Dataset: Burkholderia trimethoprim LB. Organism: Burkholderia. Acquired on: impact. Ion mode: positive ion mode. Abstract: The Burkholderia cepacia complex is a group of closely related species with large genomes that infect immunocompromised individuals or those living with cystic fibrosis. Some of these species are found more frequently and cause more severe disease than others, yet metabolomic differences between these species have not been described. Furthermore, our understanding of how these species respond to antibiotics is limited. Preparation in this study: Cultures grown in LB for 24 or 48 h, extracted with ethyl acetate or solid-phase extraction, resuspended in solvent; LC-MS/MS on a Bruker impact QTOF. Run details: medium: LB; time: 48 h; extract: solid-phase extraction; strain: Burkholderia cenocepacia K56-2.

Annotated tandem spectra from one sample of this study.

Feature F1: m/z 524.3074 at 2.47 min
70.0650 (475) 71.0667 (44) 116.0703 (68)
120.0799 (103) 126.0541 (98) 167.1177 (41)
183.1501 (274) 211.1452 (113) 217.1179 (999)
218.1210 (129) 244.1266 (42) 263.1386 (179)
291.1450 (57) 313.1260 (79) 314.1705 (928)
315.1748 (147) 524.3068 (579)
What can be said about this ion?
C25H42N5O7+; most likely C25H41N5O7 as [M+H]+. No structure assigned. Class: Polypeptides. Confidence 0.98.
Peaks:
m/z 70.0650 C4H8N+
m/z 116.0703 C5H10NO2+
m/z 120.0799 C8H10N+
m/z 126.0541 C6H8NO2+
m/z 167.1177 C9H15N2O+
m/z 217.1179 C9H17N2O4+
m/z 244.1266 C10H18N3O4+
m/z 263.1386 C14H19N2O3+
m/z 313.1260 C15H21O7+
m/z 314.1705 C14H24N3O5+
m/z 524.3068 C25H42N5O7+ precursor
Chance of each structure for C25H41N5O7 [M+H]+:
CCC(C)C(NC(=O)C1CCCN1)C(=O)N1CCCC1C(=O)N1CCCC1C(=O)NC(C(=O)O)C(C)O (in silico) (0.13)
other (0.87)

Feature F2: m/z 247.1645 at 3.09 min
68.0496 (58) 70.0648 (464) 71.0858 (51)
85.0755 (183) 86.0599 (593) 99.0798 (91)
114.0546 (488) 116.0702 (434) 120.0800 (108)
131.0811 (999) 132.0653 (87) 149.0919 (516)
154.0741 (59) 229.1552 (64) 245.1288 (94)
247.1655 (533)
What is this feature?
C11H23N2O4+; most likely C11H22N2O4 as [M+H]+. No structure assigned. Class: Carboxylic acids and derivatives. Confidence 0.99.
Peaks:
m/z 68.0496 C4H6N+
m/z 70.0648 C4H8N+
m/z 71.0858 C5H11+
m/z 85.0755 C4H9N2+
m/z 86.0599 C4H8NO+
m/z 99.0798 C6H11O+
m/z 114.0546 C5H8NO2+
m/z 116.0702 C5H10NO2+
m/z 120.0800 C8H10N+
m/z 131.0811 C5H11N2O2+
m/z 132.0653 C5H10NO3+
m/z 149.0919 C5H13N2O3+ loss of C6H10O
m/z 247.1655 C11H23N2O4+ precursor
Chance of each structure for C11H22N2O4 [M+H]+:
2-amino-5-[hexanoyl(hydroxy)amino]pentanoic acid, CCCCCC(=O)N(O)CCCC(N)C(=O)O (0.19)
other (0.81)

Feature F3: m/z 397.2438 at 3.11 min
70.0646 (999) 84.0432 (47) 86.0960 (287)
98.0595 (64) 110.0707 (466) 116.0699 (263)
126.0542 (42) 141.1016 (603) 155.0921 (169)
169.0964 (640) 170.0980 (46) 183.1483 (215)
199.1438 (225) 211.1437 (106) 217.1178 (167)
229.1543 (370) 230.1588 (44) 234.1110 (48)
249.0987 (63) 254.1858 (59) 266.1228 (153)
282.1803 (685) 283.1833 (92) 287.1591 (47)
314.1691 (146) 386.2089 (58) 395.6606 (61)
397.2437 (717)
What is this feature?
C19H33N4O5+; most likely C19H32N4O5 as [M+H]+. No structure assigned. Class: Polypeptides. Confidence 0.98.
Peaks:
m/z 70.0646 C4H8N+
m/z 84.0432 C4H6NO+
m/z 86.0960 C5H12N+
m/z 98.0595 C5H8NO+
m/z 110.0707 C5H8N3+
m/z 116.0699 C5H10NO2+
m/z 126.0542 C6H8NO2+
m/z 141.1016 C7H13N2O+
m/z 155.0921 C6H11N4O+
m/z 169.0964 C8H13N2O2+
m/z 183.1483 C10H19N2O+
m/z 199.1438 C10H19N2O2+
m/z 211.1437 C11H19N2O2+
m/z 217.1178 C9H17N2O4+
m/z 229.1543 C11H21N2O3+
m/z 234.1110 C13H16NO3+
m/z 254.1858 C13H24N3O2+
m/z 282.1803 C14H24N3O3+
m/z 287.1591 C13H23N2O5+
m/z 314.1691 C14H24N3O5+ loss of C5H9N
m/z 397.2437 C19H33N4O5+ precursor
Chance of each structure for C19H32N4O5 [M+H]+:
CC(C)CC(NC(=O)C1CCCN1C(=O)C(C)N)C(=O)N1CCCC1C(=O)O (in silico) (0.09)
CCC(C)C(NC(=O)C1CCCN1C(=O)C(C)N)C(=O)N1CCCC1C(=O)O (in silico) (0.06)
other (0.85)

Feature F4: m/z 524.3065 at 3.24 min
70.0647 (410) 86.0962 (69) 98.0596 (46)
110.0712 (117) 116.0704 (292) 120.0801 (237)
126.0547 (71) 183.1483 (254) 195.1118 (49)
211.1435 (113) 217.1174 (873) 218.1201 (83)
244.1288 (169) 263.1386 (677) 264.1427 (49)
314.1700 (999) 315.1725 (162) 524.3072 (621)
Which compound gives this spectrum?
C25H42N5O7+; most likely C25H41N5O7 as [M+H]+. No structure assigned. Class: Polypeptides. Confidence 0.93.
Peaks:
m/z 70.0647 C4H8N+
m/z 86.0962 C5H12N+
m/z 98.0596 C5H8NO+
m/z 110.0712 C5H8N3+
m/z 116.0704 C5H10NO2+
m/z 120.0801 C8H10N+
m/z 126.0547 C6H8NO2+
m/z 183.1483 C10H19N2O+
m/z 195.1118 C10H15N2O2+
m/z 211.1435 C11H19N2O2+
m/z 217.1174 C9H17N2O4+
m/z 244.1288 C10H18N3O4+
m/z 263.1386 C14H19N2O3+
m/z 314.1700 C14H24N3O5+
m/z 524.3072 C25H42N5O7+ precursor
Chance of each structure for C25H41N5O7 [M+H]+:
CCC(C)C(NC(=O)C1CCCN1)C(=O)N1CCCC1C(=O)N1CCCC1C(=O)NC(C(=O)O)C(C)O (in silico) (0.15)
CC(C)CC(NC(=O)C1CCCN1)C(=O)N1CCCC1C(=O)N1CCCC1C(=O)NC(C(=O)O)C(C)O (in silico) (0.04)
other (0.81)

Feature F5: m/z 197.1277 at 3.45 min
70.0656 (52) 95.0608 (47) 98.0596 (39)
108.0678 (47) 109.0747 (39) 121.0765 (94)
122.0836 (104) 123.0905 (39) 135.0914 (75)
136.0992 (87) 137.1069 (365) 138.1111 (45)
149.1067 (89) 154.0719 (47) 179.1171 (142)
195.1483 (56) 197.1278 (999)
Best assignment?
The ion is C10H17N2O2+. Confidence 1.00.
Peaks:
m/z 70.0656 C4H8N+
m/z 95.0608 C5H7N2+
m/z 98.0596 C5H8NO+ loss of C5H9NO
m/z 108.0678 C6H8N2+•
m/z 109.0747 C6H9N2+ loss of C4H8O2
m/z 122.0836 C7H10N2+•
m/z 123.0905 C7H11N2+ loss of C3H6O2
m/z 135.0914 C8H11N2+ loss of C2H6O2
m/z 136.0992 C8H12N2+•
m/z 137.1069 C8H13N2+ loss of C2H4O2
m/z 149.1067 C9H13N2+ loss of CH4O2
m/z 179.1171 C10H15N2O+ loss of H2O
m/z 197.1278 C10H17N2O2+ precursor

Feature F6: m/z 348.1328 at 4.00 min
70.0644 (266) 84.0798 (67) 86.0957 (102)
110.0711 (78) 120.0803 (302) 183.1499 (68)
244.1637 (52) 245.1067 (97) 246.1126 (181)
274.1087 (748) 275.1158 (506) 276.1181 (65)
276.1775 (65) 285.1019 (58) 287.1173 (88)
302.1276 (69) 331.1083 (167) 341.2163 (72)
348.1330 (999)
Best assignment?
C20H18N3O3+; most likely C20H17N3O3 as [M+H]+. No structure assigned. Class: Carboxylic acids and derivatives. Confidence 0.94.
Peaks:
m/z 70.0644 C4H8N+
m/z 84.0798 C5H10N+
m/z 110.0711 C5H8N3+
m/z 120.0803 C8H10N+
m/z 245.1067 C17H13N2+
m/z 274.1087 C18H14N2O+•
m/z 275.1158 C18H15N2O+ loss of C2H3NO2
m/z 285.1019 C19H13N2O+ loss of CH5NO2
m/z 287.1173 C19H15N2O+ loss of CH3NO2
m/z 302.1276 C19H16N3O+ loss of CH2O2
m/z 348.1330 C20H18N3O3+ precursor

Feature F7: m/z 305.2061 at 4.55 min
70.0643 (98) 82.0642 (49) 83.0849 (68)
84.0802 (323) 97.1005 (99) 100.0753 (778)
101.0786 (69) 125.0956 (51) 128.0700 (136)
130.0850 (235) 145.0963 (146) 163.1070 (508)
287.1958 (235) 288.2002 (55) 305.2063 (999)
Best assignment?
C14H29N2O5+; most likely C14H28N2O5 as [M+H]+. No structure assigned. Class: Carboxylic acids and derivatives. Confidence 0.99.
Peaks:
m/z 70.0643 C4H8N+
m/z 82.0642 C5H8N+
m/z 83.0849 C6H11+
m/z 84.0802 C5H10N+
m/z 97.1005 C7H13+
m/z 100.0753 C5H10NO+
m/z 125.0956 C8H13O+
m/z 128.0700 C6H10NO2+
m/z 130.0850 C6H12NO2+
m/z 145.0963 C6H13N2O2+
m/z 163.1070 C6H15N2O3+
m/z 287.1958 C14H27N2O4+ loss of H2O
m/z 305.2063 C14H29N2O5+ precursor

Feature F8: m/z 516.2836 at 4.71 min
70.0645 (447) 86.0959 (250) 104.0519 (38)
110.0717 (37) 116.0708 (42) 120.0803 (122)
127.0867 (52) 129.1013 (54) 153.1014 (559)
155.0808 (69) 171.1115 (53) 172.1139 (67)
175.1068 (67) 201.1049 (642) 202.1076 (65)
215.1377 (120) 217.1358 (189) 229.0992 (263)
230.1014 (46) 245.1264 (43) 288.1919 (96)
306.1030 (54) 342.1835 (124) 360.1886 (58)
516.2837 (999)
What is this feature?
C23H42N5O6S+; most likely C23H41N5O6S as [M+H]+. No structure assigned. Class: Polypeptides. Confidence 0.98.
Peaks:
m/z 70.0645 C4H8N+
m/z 86.0959 C5H12N+
m/z 104.0519 C4H10NS+
m/z 116.0708 C5H10NO2+
m/z 120.0803 C8H10N+
m/z 127.0867 C6H11N2O+
m/z 129.1013 C6H13N2O+
m/z 153.1014 C8H13N2O+
m/z 155.0808 C7H11N2O2+
m/z 171.1115 C8H15N2O2+
m/z 172.1139 C9H18NS+
m/z 175.1068 C7H15N2O3+
m/z 201.1049 C9H17N2OS+
m/z 215.1377 C10H19N2O3+
m/z 217.1358 C10H21N2OS+
m/z 245.1264 C14H17N2O2+
m/z 342.1835 C16H28N3O3S+
m/z 360.1886 C11H30N5O6S+
m/z 516.2837 C23H42N5O6S+ precursor
Chance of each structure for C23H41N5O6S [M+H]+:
CSCCC(NC(=O)C1CCCN1)C(=O)NC(CC(C)C)C(=O)NCC(=O)NC(C(=O)O)C(C)C (in silico) (0.13)
CCC(C)C(NC(=O)C(CCSC)NC(=O)C1CCCN1)C(=O)NCC(=O)NC(C(=O)O)C(C)C (in silico) (0.03)
other (0.84)

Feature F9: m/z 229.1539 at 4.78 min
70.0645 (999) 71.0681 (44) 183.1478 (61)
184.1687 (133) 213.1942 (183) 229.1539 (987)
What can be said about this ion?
The ion is C11H21N2O3+. Possibly formed in the source. Confidence 1.00.
Peaks:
m/z 70.0645 C4H8N+
m/z 183.1478 C10H19N2O+ loss of CH2O2
m/z 229.1539 C11H21N2O3+ precursor

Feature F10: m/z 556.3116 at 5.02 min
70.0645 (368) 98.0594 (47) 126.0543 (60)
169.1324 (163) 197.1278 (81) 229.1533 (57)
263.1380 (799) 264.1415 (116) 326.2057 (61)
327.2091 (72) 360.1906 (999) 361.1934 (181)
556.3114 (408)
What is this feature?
C29H42N5O6+; most likely C29H41N5O6 as [M+H]+. No structure assigned. Class: Polypeptides. Confidence 1.00.
Peaks:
m/z 70.0645 C4H8N+
m/z 98.0594 C5H8NO+
m/z 126.0543 C6H8NO2+
m/z 169.1324 C9H17N2O+
m/z 197.1278 C10H17N2O2+
m/z 229.1533 C11H21N2O3+
m/z 263.1380 C14H19N2O3+
m/z 326.2057 C16H28N3O4+
m/z 327.2091 C25H27+
m/z 360.1906 C19H26N3O4+
m/z 556.3114 C29H42N5O6+ precursor
Chance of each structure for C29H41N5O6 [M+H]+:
CC(C)C(NC(=O)C1CCCN1)C(=O)N1CCCC1C(=O)N1CCCC1C(=O)NC(Cc1ccccc1)C(=O)O (in silico) (0.16)
CC(C)C(N)C(=O)N1CCCC1C(=O)N1CCCC1C(=O)N1CCCC1C(=O)NC(Cc1ccccc1)C(=O)O (in silico) (0.05)
other (0.79)

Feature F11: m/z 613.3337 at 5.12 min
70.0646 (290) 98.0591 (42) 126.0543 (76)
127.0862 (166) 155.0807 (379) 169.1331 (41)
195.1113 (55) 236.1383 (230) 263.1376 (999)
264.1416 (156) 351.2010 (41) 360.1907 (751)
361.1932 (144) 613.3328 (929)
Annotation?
C31H45N6O7+; most likely C31H44N6O7 as [M+H]+. No structure assigned. Class: Polypeptides. Confidence 0.91.
Peaks:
m/z 70.0646 C4H8N+
m/z 98.0591 C5H8NO+
m/z 126.0543 C6H8NO2+
m/z 127.0862 C6H11N2O+
m/z 155.0807 C7H11N2O2+
m/z 169.1331 C9H17N2O+
m/z 195.1113 C10H15N2O2+
m/z 236.1383 C12H18N3O2+
m/z 263.1376 C14H19N2O3+
m/z 351.2010 C17H27N4O4+
m/z 360.1907 C19H26N3O4+
m/z 613.3328 C31H45N6O7+ precursor
Chance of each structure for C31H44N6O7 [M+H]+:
CC(C)C(NC(=O)C1CCCN1C(=O)CN)C(=O)N1CCCC1C(=O)N1CCCC1C(=O)NC(Cc1ccccc1)C(=O)O (in silico) (0.21)
other (0.79)

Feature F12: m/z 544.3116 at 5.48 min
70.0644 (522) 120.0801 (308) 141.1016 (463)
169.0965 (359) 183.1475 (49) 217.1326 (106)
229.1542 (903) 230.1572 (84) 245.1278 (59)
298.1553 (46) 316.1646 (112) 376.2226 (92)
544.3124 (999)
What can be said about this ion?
C28H42N5O6+; most likely C28H41N5O6 as [M+H]+. No structure assigned. Class: Polypeptides. Confidence 1.00.
Peaks:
m/z 70.0644 C4H8N+
m/z 120.0801 C8H10N+
m/z 141.1016 C7H13N2O+
m/z 169.0965 C8H13N2O2+
m/z 183.1475 C10H19N2O+
m/z 217.1326 C13H17N2O+
m/z 229.1542 C11H21N2O3+
m/z 245.1278 C14H17N2O2+
m/z 316.1646 C17H22N3O3+
m/z 544.3124 C28H42N5O6+ precursor
Chance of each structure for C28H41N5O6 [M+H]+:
CC(C)CC(NC(=O)C1CCCN1C(=O)C(Cc1ccccc1)NC(=O)C1CCCN1C(=O)C(C)N)C(=O)O (in silico) (0.06)
CCC(C)C(NC(=O)C1CCCN1C(=O)C(Cc1ccccc1)NC(=O)C1CCCN1C(=O)C(C)N)C(=O)O (in silico) (0.06)
other (0.88)

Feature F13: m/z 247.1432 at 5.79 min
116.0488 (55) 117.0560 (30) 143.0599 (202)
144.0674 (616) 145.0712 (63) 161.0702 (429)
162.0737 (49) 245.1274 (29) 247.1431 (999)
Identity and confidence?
Ion formula probably C14H19N2O2+. Confidence 0.79.
Peaks:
m/z 116.0488 C8H6N+
m/z 143.0599 C9H7N2+
m/z 144.0674 C9H8N2+•
m/z 161.0702 C9H9N2O+ loss of C5H10O
m/z 247.1431 C14H19N2O2+ precursor

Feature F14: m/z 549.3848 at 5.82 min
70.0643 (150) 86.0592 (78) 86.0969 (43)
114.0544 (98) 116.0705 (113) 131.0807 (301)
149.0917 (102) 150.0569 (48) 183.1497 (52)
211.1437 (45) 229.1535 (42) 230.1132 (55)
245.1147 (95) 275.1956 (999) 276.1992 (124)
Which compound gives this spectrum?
The ion is C26H53N4O8+. Class: Carboxylic acids and derivatives. Confidence 0.98.
Peaks:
m/z 70.0643 C4H8N+
m/z 86.0592 C4H8NO+
m/z 86.0969 C5H12N+
m/z 114.0544 C5H8NO2+
m/z 116.0705 C5H10NO2+
m/z 131.0807 C5H11N2O2+
m/z 149.0917 C5H13N2O3+
m/z 211.1437 C11H19N2O2+
m/z 229.1535 C11H21N2O3+
m/z 230.1132 C9H16N3O4+
m/z 275.1956 C13H27N2O4+

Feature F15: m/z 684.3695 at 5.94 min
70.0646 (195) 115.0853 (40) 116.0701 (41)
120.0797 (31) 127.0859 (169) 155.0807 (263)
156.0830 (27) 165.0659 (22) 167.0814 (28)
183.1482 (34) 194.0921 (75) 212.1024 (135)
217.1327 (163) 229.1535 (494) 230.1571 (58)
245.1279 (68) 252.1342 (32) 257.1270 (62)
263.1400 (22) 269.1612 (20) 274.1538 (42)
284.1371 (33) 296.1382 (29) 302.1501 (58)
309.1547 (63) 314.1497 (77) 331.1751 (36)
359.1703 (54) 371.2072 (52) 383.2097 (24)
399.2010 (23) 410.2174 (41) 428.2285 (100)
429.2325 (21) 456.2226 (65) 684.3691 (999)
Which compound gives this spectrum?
C34H50N7O8+; most likely C34H49N7O8 as [M+H]+. No structure assigned. Class: Polypeptides. Confidence 0.93.
Peaks:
m/z 70.0646 C4H8N+
m/z 115.0853 C5H11N2O+
m/z 116.0701 C5H10NO2+
m/z 120.0797 C8H10N+
m/z 127.0859 C6H11N2O+
m/z 155.0807 C7H11N2O2+
m/z 165.0659 C8H9N2O2+
m/z 167.0814 C8H11N2O2+
m/z 183.1482 C10H19N2O+
m/z 194.0921 C9H12N3O2+
m/z 212.1024 C9H14N3O3+
m/z 217.1327 C13H17N2O+
m/z 229.1535 C11H21N2O3+
m/z 245.1279 C14H17N2O2+
m/z 257.1270 C15H17N2O2+
m/z 274.1538 C15H20N3O2+
m/z 284.1371 C16H18N3O2+
m/z 296.1382 C17H18N3O2+
m/z 428.2285 C22H30N5O4+
m/z 456.2226 C23H30N5O5+
m/z 684.3691 C34H50N7O8+ precursor

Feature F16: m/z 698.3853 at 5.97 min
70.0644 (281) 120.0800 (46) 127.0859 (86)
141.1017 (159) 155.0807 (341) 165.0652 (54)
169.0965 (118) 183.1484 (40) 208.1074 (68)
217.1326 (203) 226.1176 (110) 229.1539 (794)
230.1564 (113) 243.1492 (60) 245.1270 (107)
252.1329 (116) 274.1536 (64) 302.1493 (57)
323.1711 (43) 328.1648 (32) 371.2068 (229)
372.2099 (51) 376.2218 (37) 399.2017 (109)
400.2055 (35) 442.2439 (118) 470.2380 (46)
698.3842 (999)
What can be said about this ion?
C35H52N7O8+; most likely C35H51N7O8 as [M+H]+. No structure assigned. Class: Polypeptides. Confidence 0.96.
Peaks:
m/z 70.0644 C4H8N+
m/z 120.0800 C8H10N+
m/z 127.0859 C6H11N2O+
m/z 141.1017 C7H13N2O+
m/z 155.0807 C7H11N2O2+
m/z 165.0652 C8H9N2O2+
m/z 169.0965 C8H13N2O2+
m/z 183.1484 C10H19N2O+
m/z 208.1074 C10H14N3O2+
m/z 217.1326 C13H17N2O+
m/z 226.1176 C10H16N3O3+
m/z 229.1539 C11H21N2O3+
m/z 243.1492 C15H19N2O+
m/z 245.1270 C14H17N2O2+
m/z 252.1329 C12H18N3O3+
m/z 274.1536 C15H20N3O2+
m/z 302.1493 C16H20N3O3+
m/z 328.1648 C18H22N3O3+
m/z 470.2380 C24H32N5O5+
m/z 698.3842 C35H52N7O8+ precursor

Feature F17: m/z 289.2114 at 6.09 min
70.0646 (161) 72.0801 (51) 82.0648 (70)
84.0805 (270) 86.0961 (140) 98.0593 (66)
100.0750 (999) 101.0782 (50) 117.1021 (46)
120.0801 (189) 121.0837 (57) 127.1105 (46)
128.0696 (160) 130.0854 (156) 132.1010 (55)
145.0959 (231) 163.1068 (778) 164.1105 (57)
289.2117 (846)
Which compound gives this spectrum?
C14H29N2O4+; most likely C14H28N2O4 as [M+H]+. No structure assigned. Class: Carboxylic acids and derivatives. Confidence 0.99.
Peaks:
m/z 70.0646 C4H8N+
m/z 72.0801 C4H10N+
m/z 82.0648 C5H8N+
m/z 84.0805 C5H10N+
m/z 86.0961 C5H12N+
m/z 98.0593 C5H8NO+
m/z 100.0750 C5H10NO+
m/z 117.1021 C5H13N2O+
m/z 120.0801 C8H10N+
m/z 127.1105 C8H15O+
m/z 128.0696 C6H10NO2+
m/z 130.0854 C6H12NO2+
m/z 132.1010 C6H14NO2+
m/z 145.0959 C6H13N2O2+
m/z 163.1068 C6H15N2O3+
m/z 289.2117 C14H29N2O4+ precursor

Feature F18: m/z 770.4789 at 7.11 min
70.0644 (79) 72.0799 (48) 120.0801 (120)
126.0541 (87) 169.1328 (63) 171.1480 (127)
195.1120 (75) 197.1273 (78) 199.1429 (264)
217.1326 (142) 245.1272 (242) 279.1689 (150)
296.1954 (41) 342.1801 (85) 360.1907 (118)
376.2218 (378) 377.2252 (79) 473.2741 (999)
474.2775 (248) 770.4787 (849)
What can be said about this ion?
C40H64N7O8+; most likely C40H63N7O8 as [M+H]+. No structure assigned. Class: Polypeptides. Confidence 0.95.
Peaks:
m/z 70.0644 C4H8N+
m/z 72.0799 C4H10N+
m/z 120.0801 C8H10N+
m/z 126.0541 C6H8NO2+
m/z 169.1328 C9H17N2O+
m/z 171.1480 C9H19N2O+
m/z 195.1120 C10H15N2O2+
m/z 197.1273 C10H17N2O2+
m/z 199.1429 C10H19N2O2+
m/z 217.1326 C13H17N2O+
m/z 245.1272 C14H17N2O2+
m/z 279.1689 C15H23N2O3+
m/z 296.1954 C15H26N3O3+
m/z 342.1801 C19H24N3O3+
m/z 473.2741 C25H37N4O5+
m/z 770.4787 C40H64N7O8+ precursor
Chance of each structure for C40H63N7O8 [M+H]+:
CC(C)CC(NC(=O)C(Cc1ccccc1)NC(=O)C1CCCN1C(=O)C1CCCN1C(=O)C(NC(=O)C(NC(=O)C(N)C(C)C)C(C)C)C(C)C)C(=O)O (in silico) (0.15)
other (0.85)
